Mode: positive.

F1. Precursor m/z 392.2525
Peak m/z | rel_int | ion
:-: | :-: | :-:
207.1123 | 6 | C11H15N2O2+ loss of C10H19NO2
308.1957 | 100 | C16H26N3O3+ loss of C5H8O
374.2425 | 40 | C21H32N3O3+ loss of H2O
392.2530 | 21 | precursor
Ion C21H34N3O4+, likely [M+H]+ of C21H33N3O4; structure open. Class: Benzene and substituted derivatives. Confidence 0.99. Eluted at 540 s.
Possible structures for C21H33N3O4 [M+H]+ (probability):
- 4% CC(C)(C)C(=O)Nc1cc(NC(=O)C(C)(C)C)c(O)c(NC(=O)C(C)(C)C)c1 (in silico)
- 4% CC(C)CC(=O)Nc1cc(NC(=O)CC(C)C)c(O)c(NC(=O)CC(C)C)c1 (in silico)
- 3% CCCCC(=O)Nc1cc(NC(=O)CCCC)c(O)c(NC(=O)CCCC)c1 (in silico)
- 89% not listed

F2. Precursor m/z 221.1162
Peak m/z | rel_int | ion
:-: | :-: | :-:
125.0594 | 1 | 
133.0644 | 1 | 
135.0798 | 1 | 
137.0593 | 5 | C8H9O2+ loss of C5H8O
147.0800 | 2 | C10H11O+ loss of C3H6O2
151.0749 | 3 | C9H11O2+ loss of C4H6O
151.1112 | 1 | C10H15O+ loss of C3H2O2
161.0957 | 1 | C11H13O+ loss of C2H4O2
165.0541 | 26 | C9H9O3+ loss of C4H8
165.0906 | 2 | C10H13O2+ loss of C3H4O
175.1113 | 3 | C12H15O+ loss of CH2O2
179.1062 | 14 | C11H15O2+ loss of C2H2O
193.1217 | 10 | C12H17O2+ loss of CO
203.1062 | 2 | C13H15O2+ loss of H2O
203.1424 | 2 | 
221.1167 | 100 | precursor
Ion formula C13H17O3+; adduct and structure open. Confidence 1.00. Eluted at 560 s.

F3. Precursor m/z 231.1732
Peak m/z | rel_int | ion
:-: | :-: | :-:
107.0488 | 1 | C7H7O+ loss of C9H16
109.0645 | 1 | C7H9O+ loss of C9H14
109.1007 | 4 | C8H13+ loss of C8H10O
121.1010 | 1 | 
133.0643 | 2 | C9H9O+ loss of C7H14
135.0800 | 6 | C9H11O+ loss of C7H12
135.1151 | 1 | 
147.0800 | 3 | C10H11O+ loss of C6H12
147.1166 | 1 | 
149.0592 | 1 | 
149.0956 | 3 | C10H13O+ loss of C6H10
161.0956 | 5 | C11H13O+ loss of C5H10
161.1324 | 1 | C12H17+ loss of C4H6O
173.0957 | 1 | C12H13O+ loss of C4H10
175.0153 | 1 | 
175.0753 | 2 | 
175.1112 | 14 | C12H15O+ loss of C4H8
175.1475 | 1 | C13H19+ loss of C3H4O
185.0612 | 1 | 
187.1104 | 1 | C13H15O+ loss of C3H8
189.0901 | 2 | 
189.1269 | 7 | C13H17O+ loss of C3H6
189.1631 | 1 | C14H21+ loss of C2H2O
203.0716 | 1 | 
203.1063 | 3 | 
203.1425 | 11 | C14H19O+ loss of C2H4
213.1268 | 1 | 
231.1734 | 100 | precursor
Ion formula C16H23O+; adduct and structure open. Confidence 0.99. Eluted at 570 s.

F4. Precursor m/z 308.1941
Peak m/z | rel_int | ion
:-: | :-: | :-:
102.0907 | 3 | C5H12NO+
207.1121 | 56 | C11H15N2O2+ loss of C5H11NO
224.1386 | 33 | C11H18N3O2+ loss of C5H8O
225.1226 | 2 | 
290.1853 | 3 | C16H24N3O2+ loss of H2O
291.1693 | 3 | C16H23N2O3+ loss of NH3
308.1956 | 100 | precursor
Ion formula C16H26N3O3+; adduct and structure open. Confidence 1.00. Eluted at 576 s.

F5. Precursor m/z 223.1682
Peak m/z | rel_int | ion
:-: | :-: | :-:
107.0851 | 1 | C8H11+ loss of C6H12O2
137.0590 | 1 | C8H9O2+ loss of C6H14
139.0749 | 2 | C8H11O2+ loss of C6H12
152.0836 | 1 | C9H12O2+•
153.0906 | 3 | C9H13O2+ loss of C5H10
166.0573 | 1 | 
167.1060 | 2 | C10H15O2+ loss of C4H8
194.1245 | 1 | 
195.1016 | 1 | 
205.1587 | 1 | C14H21O+ loss of H2O
223.1686 | 100 | precursor
Ion formula C14H23O2+; adduct and structure open. Confidence 1.00. Eluted at 585 s.

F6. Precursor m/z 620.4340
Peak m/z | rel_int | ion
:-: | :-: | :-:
90.0622 | 5 | 
121.0644 | 21 | C8H9O+
122.0678 | 5 | 
131.0698 | 5 | C6H11O3+
133.0854 | 100 | C6H13O3+
134.0888 | 23 | 
147.0800 | 12 | C10H11O+
148.0832 | 5 | 
149.0962 | 3 | 
165.0906 | 28 | C10H13O2+
166.0943 | 9 | 
177.1115 | 25 | C8H17O4+
178.1155 | 7 | 
191.1067 | 4 | C12H15O2+
192.1098 | 3 | 
209.1164 | 10 | C12H17O3+
210.1189 | 6 | 
221.1386 | 4 | 
233.1893 | 33 | C16H25O+
234.1926 | 31 | 
260.2079 | 5 | 
277.2156 | 50 | C18H29O2+
278.2186 | 61 | 
303.2269 | 3 | 
321.2404 | 4 | C20H33O3+
322.2444 | 6 | 
492.2862 | 4 | 
509.1511 | 3 | 
565.2091 | 11 | 
604.4168 | 5 | 
Ion C32H62NO10+, likely [M+NH4]+ of C32H58O10; structure open. Confidence 0.97. Eluted at 594 s.
Possible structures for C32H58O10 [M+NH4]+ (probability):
- 44% Igepal CA, CC(C)(C)CC(C)(C)c1ccc(OCCOCCOCCOCCOCCOCCOCCOCCOCCO)cc1
- 8% CCCCCCCCc1ccc(OCCOCCOCCOCCOCCOCCOCCOCCOCCO)cc1
- 48% not listed

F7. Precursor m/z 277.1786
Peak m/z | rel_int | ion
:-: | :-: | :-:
149.0592 | 3 | C9H9O2+ loss of C8H16O
155.1063 | 7 | C9H15O2+ loss of C8H10O
165.0541 | 8 | C9H9O3+ loss of C8H16
165.0907 | 3 | C10H13O2+ loss of C7H12O
193.1216 | 2 | 
221.1166 | 62 | C13H17O3+ loss of C4H8
259.1685 | 4 | C17H23O2+ loss of H2O
277.1789 | 100 | precursor
Ion formula C17H25O3+; adduct and structure open. Confidence 1.00. Eluted at 600 s.

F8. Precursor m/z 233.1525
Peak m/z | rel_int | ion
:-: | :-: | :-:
111.0435 | 1 | C6H7O2+ loss of C9H14
111.0796 | 1 | C7H11O+ loss of C8H10O
135.0800 | 4 | C9H11O+ loss of C6H10O
149.0593 | 13 | C9H9O2+ loss of C6H12
149.0957 | 1 | C10H13O+ loss of C5H8O
149.1320 | 1 | C11H17+ loss of C4H4O2
159.0799 | 1 | C11H11O+ loss of C4H10O
163.0746 | 1 | C10H11O2+ loss of C5H10
163.1113 | 3 | C11H15O+ loss of C4H6O
163.1478 | 1 | C12H19+ loss of C3H2O2
173.0955 | 1 | 
175.1112 | 1 | 
177.0904 | 3 | C11H13O2+ loss of C4H8
177.1268 | 1 | C12H17O+ loss of C3H4O
177.1632 | 1 | C13H21+ loss of C2O2
187.1112 | 2 | C13H15O+ loss of C2H6O
189.1268 | 1 | C13H17O+ loss of C2H4O
191.1061 | 1 | C12H15O2+ loss of C3H6
205.1217 | 5 | C13H17O2+ loss of C2H4
205.1582 | 1 | C14H21O+ loss of CO
215.1054 | 1 | 
215.1424 | 5 | C15H19O+ loss of H2O
233.1523 | 100 | precursor
Ion formula C15H21O2+; adduct and structure open. Confidence 1.00. Eluted at 601 s.

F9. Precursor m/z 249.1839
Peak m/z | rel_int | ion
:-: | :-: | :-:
107.0488 | 2 | C7H7O+ loss of C9H18O
109.1007 | 6 | C8H13+ loss of C8H12O2
118.0770 | 1 | 
123.0800 | 2 | C8H11O+ loss of C8H14O
127.0752 | 1 | C7H11O2+ loss of C9H14
133.0645 | 2 | C9H9O+ loss of C7H16O
135.0800 | 15 | C9H11O+ loss of C7H14O
137.0958 | 1 | C9H13O+ loss of C7H12O
147.0800 | 3 | C10H11O+ loss of C6H14O
149.0593 | 7 | C9H9O2+ loss of C7H16
149.0956 | 7 | C10H13O+ loss of C6H12O
151.0750 | 12 | C9H11O2+ loss of C7H14
161.0957 | 8 | C11H13O+ loss of C5H12O
163.1114 | 4 | C11H15O+ loss of C5H10O
165.0906 | 6 | C10H13O2+ loss of C6H12
175.0752 | 2 | 
175.1113 | 13 | C12H15O+ loss of C4H10O
177.1269 | 2 | C12H17O+ loss of C4H8O
179.0703 | 2 | 
179.1063 | 11 | C11H15O2+ loss of C5H10
189.0905 | 2 | 
189.1269 | 3 | C13H17O+ loss of C3H8O
189.1637 | 1 | C14H21+ loss of C2H4O2
191.1432 | 1 | C13H19O+ loss of C3H6O
193.1220 | 11 | C12H17O2+ loss of C4H8
203.1062 | 2 | 
203.1428 | 5 | C14H19O+ loss of C2H6O
203.1783 | 2 | C15H23+ loss of CH2O2
207.1375 | 1 | C13H19O2+ loss of C3H6
217.1411 | 4 | 
221.1170 | 1 | 
221.1518 | 2 | C14H21O2+ loss of C2H4
231.1372 | 5 | 
231.1743 | 9 | C16H23O+ loss of H2O
231.2098 | 2 | 
249.1845 | 100 | precursor
Ion formula C16H25O2+; adduct and structure open. Confidence 1.00. Eluted at 604 s.

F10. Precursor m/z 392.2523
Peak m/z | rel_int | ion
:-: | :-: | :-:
207.1121 | 5 | C11H15N2O2+ loss of C10H19NO2
308.1956 | 100 | C16H26N3O3+ loss of C5H8O
374.2422 | 40 | C21H32N3O3+ loss of H2O
392.2528 | 21 | precursor
Ion C21H34N3O4+, likely [M+H]+ of C21H33N3O4; structure open. Class: Benzene and substituted derivatives. Confidence 0.99. Eluted at 606 s.
Possible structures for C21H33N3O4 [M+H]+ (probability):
- 4% CC(C)(C)C(=O)Nc1cc(NC(=O)C(C)(C)C)c(O)c(NC(=O)C(C)(C)C)c1 (in silico)
- 4% CC(C)CC(=O)Nc1cc(NC(=O)CC(C)C)c(O)c(NC(=O)CC(C)C)c1 (in silico)
- 3% CCCCC(=O)Nc1cc(NC(=O)CCCC)c(O)c(NC(=O)CCCC)c1 (in silico)
- 89% not listed

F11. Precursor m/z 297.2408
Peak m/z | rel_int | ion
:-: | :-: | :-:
95.0849 | 4 | C7H11+
99.0912 | 38 | 
109.1008 | 18 | C8H13+ loss of C10H20O3
121.1008 | 4 | 
123.1164 | 13 | C9H15+ loss of C9H18O3
135.1165 | 4 | 
137.0957 | 5 | C9H13O+ loss of C9H20O2
137.1322 | 4 | C10H17+ loss of C8H16O3
139.1112 | 5 | C9H15O+ loss of C9H18O2
140.1430 | 38 | 
149.1321 | 11 | C11H17+ loss of C7H16O3
151.1477 | 7 | C11H19+ loss of C7H14O3
155.1063 | 5 | C9H15O2+ loss of C9H18O
155.1538 | 9 | 
163.1480 | 4 | 
165.1634 | 4 | C12H21+ loss of C6H12O3
175.0749 | 9 | 
203.1790 | 5 | C15H23+ loss of C3H10O3
221.1889 | 3 | 
233.2259 | 13 | C17H29+ loss of CH2O2 + H2O
243.2101 | 8 | C18H27+ loss of 3 H2O
251.2364 | 16 | C17H31O+ loss of CH2O2
261.2208 | 17 | C18H29O+ loss of 2 H2O
279.2309 | 100 | C18H31O2+ loss of H2O
280.2347 | 4 | 
297.2405 | 18 | precursor
Ion formula C18H33O3+; adduct and structure open. Confidence 0.99. Eluted at 607 s.

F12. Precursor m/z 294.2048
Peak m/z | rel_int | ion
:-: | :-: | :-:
161.0957 | 15 | C11H13O+ loss of C6H15NO2
165.0539 | 4 | 
203.1061 | 44 | 
221.1166 | 100 | C13H17O3+ loss of C4H11N
294.2060 | 5 | precursor
Ion C17H28NO3+, likely [M+NH4]+ of C17H24O3; structure open. Class: Benzene and substituted derivatives. Confidence 0.81. Eluted at 612 s.

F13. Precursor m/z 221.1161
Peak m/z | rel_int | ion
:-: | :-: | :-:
125.0594 | 1 | 
133.1008 | 1 | 
135.0801 | 1 | 
137.0594 | 6 | C8H9O2+ loss of C5H8O
147.0800 | 2 | C10H11O+ loss of C3H6O2
151.0749 | 2 | C9H11O2+ loss of C4H6O
151.1113 | 2 | C10H15O+ loss of C3H2O2
161.0957 | 1 | 
165.0541 | 23 | C9H9O3+ loss of C4H8
165.0909 | 1 | C10H13O2+ loss of C3H4O
175.1111 | 3 | C12H15O+ loss of CH2O2
179.1061 | 10 | C11H15O2+ loss of C2H2O
193.1217 | 13 | C12H17O2+ loss of CO
203.1064 | 1 | C13H15O2+ loss of H2O
203.1423 | 2 | 
221.1166 | 100 | precursor
Ion formula C13H17O3+; adduct and structure open. Confidence 1.00. Eluted at 625 s.

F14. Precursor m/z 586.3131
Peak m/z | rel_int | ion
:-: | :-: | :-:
107.0485 | 4 | 
133.0644 | 16 | C9H9O+
135.0800 | 100 | C9H11O+
173.0955 | 12 | C12H13O+
191.1061 | 5 | C12H15O2+
199.1686 | 4 | 
285.1475 | 52 | C18H21O3+
325.1786 | 56 | C21H25O3+
419.2206 | 10 | C27H31O4+ loss of C9H13NO2
569.2880 | 74 | C36H41O6+ loss of NH3
Ion formula C36H44NO6+; adduct and structure open. Class: Benzene and substituted derivatives. Confidence 0.98. Eluted at 629 s.

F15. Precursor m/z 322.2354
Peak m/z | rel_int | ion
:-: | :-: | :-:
95.0846 | 50 | C7H11+
105.0693 | 28 | C8H9+
105.8501 | 22 | 
106.0723 | 42 | 
109.1002 | 81 | C8H13+
110.1039 | 37 | 
111.1158 | 29 | C8H15+
119.0849 | 60 | C9H11+
120.0884 | 63 | 
123.0796 | 28 | C8H11O+ loss of C11H21NO2
123.1159 | 46 | C9H15+ loss of C10H17NO3
124.1192 | 33 | 
125.0964 | 26 | C8H13O+ loss of C11H19NO2
137.0955 | 85 | C9H13O+ loss of C10H19NO2
139.1115 | 45 | C9H15O+ loss of C10H17NO2
141.9653 | 22 | 
143.1779 | 20 | 
149.0593 | 57 | C9H9O2+ loss of C10H23NO
149.1317 | 43 | C11H17+ loss of C8H15NO3
151.1108 | 41 | C10H15O+ loss of C9H17NO2
179.1420 | 27 | C12H19O+ loss of C7H13NO2
184.1689 | 74 | C11H22NO+ loss of C8H10O2
193.1581 | 23 | C13H21O+ loss of C6H11NO2
220.1075 | 100 | C13H16O3+•
248.1340 | 23 | 
262.1593 | 26 | 
277.3426 | 23 | 
285.0535 | 20 | 
294.1539 | 32 | 
294.2775 | 84 | 
304.1645 | 66 | 
304.2265 | 29 | C19H30NO2+ loss of H2O
304.2586 | 36 | 
Ion formula C19H32NO3+; adduct and structure open. Confidence 0.94. Eluted at 642 s.

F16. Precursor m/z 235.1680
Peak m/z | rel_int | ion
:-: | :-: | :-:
95.0850 | 2 | C7H11+ loss of C8H12O2
97.1005 | 6 | C7H13+ loss of C8H10O2
107.0486 | 1 | 
109.1006 | 1 | C8H13+ loss of C7H10O2
111.1165 | 1 | C8H15+ loss of C7H8O2
113.0592 | 3 | C6H9O2+ loss of C9H14
119.0850 | 1 | C9H11+ loss of C6H12O2
123.0435 | 5 | C7H7O2+ loss of C8H16
123.1165 | 1 | C9H15+ loss of C6H8O2
133.1006 | 2 | C10H13+ loss of C5H10O2
135.0799 | 7 | C9H11O+ loss of C6H12O
137.0592 | 6 | C8H9O2+ loss of C7H14
137.0953 | 2 | C9H13O+ loss of C6H10O
147.0801 | 4 | C10H11O+ loss of C5H12O
149.0592 | 4 | C9H9O2+ loss of C6H14
149.0959 | 1 | C10H13O+ loss of C5H10O
151.0748 | 16 | C9H11O2+ loss of C6H12
151.1116 | 1 | C10H15O+ loss of C5H8O
161.0955 | 6 | C11H13O+ loss of C4H10O
163.1116 | 1 | C11H15O+ loss of C4H8O
165.0905 | 28 | C10H13O2+ loss of C5H10
175.1111 | 6 | C12H15O+ loss of C3H8O
175.1472 | 1 | C13H19+ loss of C2H4O2
177.0900 | 1 | C11H13O2+ loss of C4H10
177.1267 | 1 | C12H17O+ loss of C3H6O
179.1060 | 12 | C11H15O2+ loss of C4H8
179.1426 | 1 | C12H19O+ loss of C3H4O
189.1268 | 1 | 
189.1631 | 3 | C14H21+ loss of CH2O2
191.1062 | 1 | C12H15O2+ loss of C3H8
193.1216 | 5 | C12H17O2+ loss of C3H6
193.1577 | 1 | C13H21O+ loss of C2H2O
207.1736 | 4 | C14H23O+ loss of CO
217.1213 | 2 | 
217.1581 | 8 | C15H21O+ loss of H2O
235.1686 | 100 | precursor
Ion C15H23O2+, likely [M+H]+ of C15H22O2; structure open. Class: Organooxygen compounds. Confidence 0.95. Eluted at 650 s.

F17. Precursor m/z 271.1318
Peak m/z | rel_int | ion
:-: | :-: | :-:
121.0279 | 5 | C7H5O2+ loss of C10H14O
121.0643 | 9 | C8H9O+ loss of C9H10O2
149.0592 | 53 | C9H9O2+ loss of C8H10O
165.0905 | 3 | C10H13O2+ loss of C7H6O
243.1007 | 3 | C15H15O3+ loss of C2H4
271.1318 | 100 | precursor
Ion formula probably C17H19O3+. Confidence 0.79. Eluted at 663 s.

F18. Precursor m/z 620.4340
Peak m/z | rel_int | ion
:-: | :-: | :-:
90.0624 | 5 | 
121.0641 | 22 | C8H9O+
122.0674 | 6 | 
131.0692 | 5 | C6H11O3+
133.0854 | 100 | C6H13O3+
134.0889 | 20 | 
147.0799 | 9 | C10H11O+
163.1109 | 3 | 
165.0904 | 25 | C10H13O2+
166.0937 | 9 | 
167.1052 | 4 | C10H15O2+
177.1115 | 28 | C8H17O4+
178.1148 | 8 | 
191.1062 | 5 | C12H15O2+
193.1216 | 3 | 
209.1159 | 12 | C12H17O3+
210.1196 | 4 | 
211.1323 | 4 | 
221.1372 | 4 | C10H21O5+
233.1891 | 32 | C16H25O+
234.1926 | 30 | 
259.2032 | 4 | 
277.2153 | 56 | C18H29O2+
278.2184 | 66 | 
321.2419 | 4 | C20H33O3+
322.2460 | 7 | 
492.2906 | 6 | 
565.2078 | 11 | 
604.4165 | 5 | 
Ion C32H62NO10+, likely [M+NH4]+ of C32H58O10; structure open. Confidence 0.97. Eluted at 669 s.
Possible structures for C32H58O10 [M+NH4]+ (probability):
- 44% Igepal CA, CC(C)(C)CC(C)(C)c1ccc(OCCOCCOCCOCCOCCOCCOCCOCCOCCO)cc1
- 8% CCCCCCCCc1ccc(OCCOCCOCCOCCOCCOCCOCCOCCOCCO)cc1
- 48% not listed

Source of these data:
Sample origin: Homo sapiens
Instrument: LTQ Orbitrap Velos
Sample: treatment: mock infection; method: lipidomics, positive mode, HSS T3 column, LTQ Orbitrap Velos; time: 0 h; material: primary human microvascular endothelial cells; extract: MPLEx chloroform phase (lipids)
Title: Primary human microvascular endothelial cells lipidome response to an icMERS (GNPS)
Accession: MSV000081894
